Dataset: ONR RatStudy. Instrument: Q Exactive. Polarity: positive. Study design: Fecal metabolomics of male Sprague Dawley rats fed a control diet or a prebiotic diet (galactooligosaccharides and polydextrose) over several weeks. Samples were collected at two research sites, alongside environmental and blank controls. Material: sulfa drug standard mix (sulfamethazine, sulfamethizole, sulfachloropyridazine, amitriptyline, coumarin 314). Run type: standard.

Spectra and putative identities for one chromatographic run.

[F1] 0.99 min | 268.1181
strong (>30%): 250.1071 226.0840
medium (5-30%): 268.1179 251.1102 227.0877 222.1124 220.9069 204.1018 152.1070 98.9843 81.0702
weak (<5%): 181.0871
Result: Ion C13H18NO5+, likely [M+H]+ of C13H17NO5; structure open. Confidence 0.84.

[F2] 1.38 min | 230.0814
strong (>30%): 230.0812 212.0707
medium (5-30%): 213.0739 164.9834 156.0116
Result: Ion C13H12NO3+, likely [M+H]+ of C13H11NO3; structure open. Confidence 0.95.

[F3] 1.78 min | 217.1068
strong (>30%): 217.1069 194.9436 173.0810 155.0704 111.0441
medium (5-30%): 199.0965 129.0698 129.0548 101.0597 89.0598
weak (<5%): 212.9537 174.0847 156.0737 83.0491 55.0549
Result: Main product ions: 173.0810 C8H13O4+, 155.0704 C8H11O3+, 111.0441 C6H7O2+. Composition C10H17O5+; not identified further. Confidence 0.93.

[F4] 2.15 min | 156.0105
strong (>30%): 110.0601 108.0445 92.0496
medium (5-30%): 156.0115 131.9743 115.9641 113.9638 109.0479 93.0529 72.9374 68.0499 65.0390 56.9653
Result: Fragments: 113.9638 C3NO2S+, 108.0445 C6H6NO+, 92.0496 C6H6N+, 65.0390 C5H5+. C6H7NO3S, seen as [M+H-H2O]+; assigned to Sulfanilic acid, Nc1ccc(S(=O)(=O)O)cc1. Likely class: Benzene and substituted derivatives. Confidence 0.95.
Ranked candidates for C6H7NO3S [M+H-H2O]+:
Sulfanilic acid, Nc1ccc(S(=O)(=O)O)cc1 (0.95)
something else (0.05)

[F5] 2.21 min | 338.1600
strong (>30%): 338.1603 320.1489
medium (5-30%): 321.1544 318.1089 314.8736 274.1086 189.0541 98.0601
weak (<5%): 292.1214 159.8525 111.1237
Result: Fragments: 320.1489 C17H22NO5+, 98.0601 C5H8NO+. Ion C17H24NO6+, likely [M+H]+ of C17H23NO6; structure open. Confidence 0.73.

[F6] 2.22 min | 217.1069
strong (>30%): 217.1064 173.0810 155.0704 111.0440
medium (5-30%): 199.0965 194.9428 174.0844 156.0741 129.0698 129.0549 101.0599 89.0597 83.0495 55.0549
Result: Main product ions: 173.0810 C8H13O4+, 155.0704 C8H11O3+, 129.0549 C6H9O3+, 111.0440 C6H7O2+, 101.0599 C5H9O2+, 89.0597 C4H9O2+. Composition C10H17O5+; not identified further. Confidence 0.99.

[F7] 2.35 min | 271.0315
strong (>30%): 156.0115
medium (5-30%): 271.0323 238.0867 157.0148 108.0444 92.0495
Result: Main product ions: 156.0115 C6H6NO2S+, 108.0444 C6H6NO+. C9H10N4O2S2, seen as [M+H]+; assigned to sulfamethizole, Cc1nnc(NS(=O)(=O)c2ccc(N)cc2)s1. Likely class: Benzene and substituted derivatives. Confidence 0.92.
Ranked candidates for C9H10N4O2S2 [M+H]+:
sulfamethizole, Cc1nnc(NS(=O)(=O)c2ccc(N)cc2)s1 (0.92)
something else (0.08)

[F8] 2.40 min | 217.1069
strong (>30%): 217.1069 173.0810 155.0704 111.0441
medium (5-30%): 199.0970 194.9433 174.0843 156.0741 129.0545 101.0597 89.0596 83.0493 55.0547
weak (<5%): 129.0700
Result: Peaks explained: 173.0810 C8H13O4+, 155.0704 C8H11O3+. Composition C10H17O5+; not identified further. Confidence 0.99.

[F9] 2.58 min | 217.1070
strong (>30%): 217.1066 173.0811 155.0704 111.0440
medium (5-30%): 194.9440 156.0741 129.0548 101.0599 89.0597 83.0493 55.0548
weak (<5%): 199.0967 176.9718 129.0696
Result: Peaks explained: 173.0811 C8H13O4+, 155.0704 C8H11O3+, 111.0440 C6H7O2+. Composition C10H17O5+; not identified further. Confidence 0.99.

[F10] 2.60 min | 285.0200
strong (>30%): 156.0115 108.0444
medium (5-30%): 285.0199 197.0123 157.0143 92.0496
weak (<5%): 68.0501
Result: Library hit: Sulfachloropyridazine; C10H9ClN4O2S; [M+H]+; Nc1ccc(S(=O)(=O)Nc2ccc(Cl)nn2)cc1. The spectrum does not separate it from Sulfaclozine (Nc1ccc(S(=O)(=O)Nc2cncc(Cl)n2)cc1).

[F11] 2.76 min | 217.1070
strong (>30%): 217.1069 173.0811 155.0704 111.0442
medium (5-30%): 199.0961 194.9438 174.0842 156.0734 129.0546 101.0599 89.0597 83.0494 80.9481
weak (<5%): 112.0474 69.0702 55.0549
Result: Fragment formulas: 173.0811 C8H13O4+, 155.0704 C8H11O3+, 129.0546 C6H9O3+, 111.0442 C6H7O2+, 101.0599 C5H9O2+, 89.0597 C4H9O2+. Composition C10H17O5+; not identified further. Confidence 0.99.

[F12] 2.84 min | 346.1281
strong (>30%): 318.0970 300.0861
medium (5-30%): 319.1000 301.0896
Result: Peaks explained: 318.0970 C16H16NO6+, 300.0861 C16H14NO5+. Ion C18H20NO6+, likely [M+H]+ of C18H19NO6; structure open. Confidence 0.95.

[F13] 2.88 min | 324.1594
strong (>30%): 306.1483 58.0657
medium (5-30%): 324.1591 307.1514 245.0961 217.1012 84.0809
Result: Ion C20H22NO3+, likely [M+H]+ of C20H21NO3; structure open. Confidence 0.87.

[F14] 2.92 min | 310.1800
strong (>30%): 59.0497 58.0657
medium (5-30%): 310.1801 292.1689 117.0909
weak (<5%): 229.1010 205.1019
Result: Fragment formulas: 292.1689 C20H22NO+, 117.0909 C6H13O2+, 59.0497 C3H7O+, 58.0657 C3H8N+. Composition C20H24NO2+; not identified further. Confidence 0.96.

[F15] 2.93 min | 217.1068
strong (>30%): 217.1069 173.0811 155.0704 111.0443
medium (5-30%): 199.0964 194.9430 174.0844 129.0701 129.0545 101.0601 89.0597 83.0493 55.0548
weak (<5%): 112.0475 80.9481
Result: Main product ions: 173.0811 C8H13O4+, 155.0704 C8H11O3+, 129.0545 C6H9O3+, 111.0443 C6H7O2+, 89.0597 C4H9O2+, 83.0493 C5H7O+. Composition C10H17O5+; not identified further. Confidence 0.99.

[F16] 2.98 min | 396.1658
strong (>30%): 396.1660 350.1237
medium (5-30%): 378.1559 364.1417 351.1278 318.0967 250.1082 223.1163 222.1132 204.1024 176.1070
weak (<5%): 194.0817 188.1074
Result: Fragments: 350.1237 C17H20NO7+, 222.1132 C12H16NO3+, 204.1024 C12H14NO2+, 176.1070 C11H14NO+. Composition C19H26NO8+; not identified further. Confidence 0.96.

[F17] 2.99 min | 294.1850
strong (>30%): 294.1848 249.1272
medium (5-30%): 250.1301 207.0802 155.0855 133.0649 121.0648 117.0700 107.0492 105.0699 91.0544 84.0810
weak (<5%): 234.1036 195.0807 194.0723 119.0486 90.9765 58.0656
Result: Fragments: 249.1272 C18H17O+, 133.0649 C9H9O+, 121.0648 C8H9O+, 107.0492 C7H7O+, 105.0699 C8H9+, 84.0810 C5H10N+. Ion C20H24NO+, likely [M+H]+ of C20H23NO; structure open. Likely class: Dibenzocycloheptenes. Confidence 0.98.

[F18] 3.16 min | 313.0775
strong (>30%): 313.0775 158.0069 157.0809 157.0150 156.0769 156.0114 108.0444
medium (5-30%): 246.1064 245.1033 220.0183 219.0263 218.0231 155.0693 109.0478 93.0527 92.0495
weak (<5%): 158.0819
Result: No annotation.

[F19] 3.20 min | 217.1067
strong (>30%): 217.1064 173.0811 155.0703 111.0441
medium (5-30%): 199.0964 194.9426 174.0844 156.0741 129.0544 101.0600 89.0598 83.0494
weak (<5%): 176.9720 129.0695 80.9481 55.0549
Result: Main product ions: 173.0811 C8H13O4+, 155.0703 C8H11O3+. Composition C10H17O5+; not identified further. Confidence 0.99.

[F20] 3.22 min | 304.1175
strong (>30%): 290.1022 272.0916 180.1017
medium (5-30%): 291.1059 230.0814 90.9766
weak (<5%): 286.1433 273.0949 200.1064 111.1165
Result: Assigned ions: 290.1022 C15H16NO5+, 272.0916 C15H14NO4+, 230.0814 C13H12NO3+, 180.1017 C10H14NO2+. Composition C16H18NO5+; not identified further. Confidence 0.95.

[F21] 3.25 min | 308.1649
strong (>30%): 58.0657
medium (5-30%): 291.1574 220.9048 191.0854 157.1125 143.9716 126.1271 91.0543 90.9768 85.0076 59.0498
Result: Main product ions: 191.0854 C15H11+, 126.1271 C8H16N+, 91.0543 C7H7+, 59.0498 C3H7O+, 58.0657 C3H8N+. Composition C20H22NO2+; not identified further. Confidence 0.96.

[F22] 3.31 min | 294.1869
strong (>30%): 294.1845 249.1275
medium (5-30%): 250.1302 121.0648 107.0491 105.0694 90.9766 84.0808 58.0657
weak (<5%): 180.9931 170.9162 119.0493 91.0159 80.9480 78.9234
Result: Peaks explained: 249.1275 C18H17O+, 121.0648 C8H9O+, 107.0491 C7H7O+, 105.0694 C8H9+, 84.0808 C5H10N+, 58.0657 C3H8N+. Ion C20H24NO+, likely [M+H]+ of C20H23NO; structure open. Confidence 0.95.

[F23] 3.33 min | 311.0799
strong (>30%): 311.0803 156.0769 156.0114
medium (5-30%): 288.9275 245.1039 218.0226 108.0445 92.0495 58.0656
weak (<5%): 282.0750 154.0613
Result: Fragments: 245.1039 C12H13N4O2+, 156.0769 C6H10N3O2+, 156.0114 C6H6NO2S+, 108.0445 C6H6NO+. [M+H]+ of Sulfadimethoxine (C12H14N4O4S); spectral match. COc1cc(NS(=O)(=O)c2ccc(N)cc2)nc(OC)n1 The spectrum does not separate it from Sulfadoxine (COc1ncnc(NS(=O)(=O)c2ccc(N)cc2)c1OC).

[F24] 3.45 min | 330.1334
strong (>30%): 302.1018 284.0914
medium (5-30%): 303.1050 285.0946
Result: Peaks explained: 302.1018 C16H16NO5+, 284.0914 C16H14NO4+. Ion C18H20NO5+, likely [M+H]+ of C18H19NO5; structure open. Confidence 0.98.

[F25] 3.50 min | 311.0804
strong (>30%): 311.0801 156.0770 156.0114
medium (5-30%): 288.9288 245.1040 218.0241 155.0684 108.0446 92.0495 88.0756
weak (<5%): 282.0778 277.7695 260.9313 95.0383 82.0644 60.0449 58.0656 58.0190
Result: Assigned ions: 245.1040 C12H13N4O2+, 156.0770 C6H10N3O2+, 156.0114 C6H6NO2S+, 108.0446 C6H6NO+. Formula C12H14N4O4S, ion [M+H]+. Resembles Sulfadimethoxine (COc1cc(NS(=O)(=O)c2ccc(N)cc2)nc(OC)n1) but not peak for peak; possibly an isomer. The isomer Sulfadoxine (COc1ncnc(NS(=O)(=O)c2ccc(N)cc2)c1OC) fits about as well. Compound class: Benzenoids > Benzene and substituted derivatives.

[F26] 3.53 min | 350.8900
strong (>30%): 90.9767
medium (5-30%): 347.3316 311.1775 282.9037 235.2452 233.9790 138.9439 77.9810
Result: Not annotated.

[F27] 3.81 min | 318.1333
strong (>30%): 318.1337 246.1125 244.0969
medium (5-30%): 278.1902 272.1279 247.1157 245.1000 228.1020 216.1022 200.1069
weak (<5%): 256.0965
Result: Main product ions: 246.1125 C14H16NO3+, 244.0969 C14H14NO3+, 228.1020 C14H14NO2+. Ion C17H20NO5+, likely [M+H]+ of C17H19NO5; structure open. Confidence 0.95.

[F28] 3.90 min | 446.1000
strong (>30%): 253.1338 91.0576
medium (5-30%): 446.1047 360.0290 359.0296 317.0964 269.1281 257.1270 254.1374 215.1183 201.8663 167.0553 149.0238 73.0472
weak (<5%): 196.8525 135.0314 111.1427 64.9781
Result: Not annotated.

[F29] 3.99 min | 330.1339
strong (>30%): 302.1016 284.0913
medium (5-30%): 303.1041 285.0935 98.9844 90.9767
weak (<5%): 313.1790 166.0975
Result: Main product ions: 302.1016 C16H16NO5+, 284.0913 C16H14NO4+. Ion C18H20NO5+, likely [M+H]+ of C18H19NO5; structure open. Confidence 0.97.
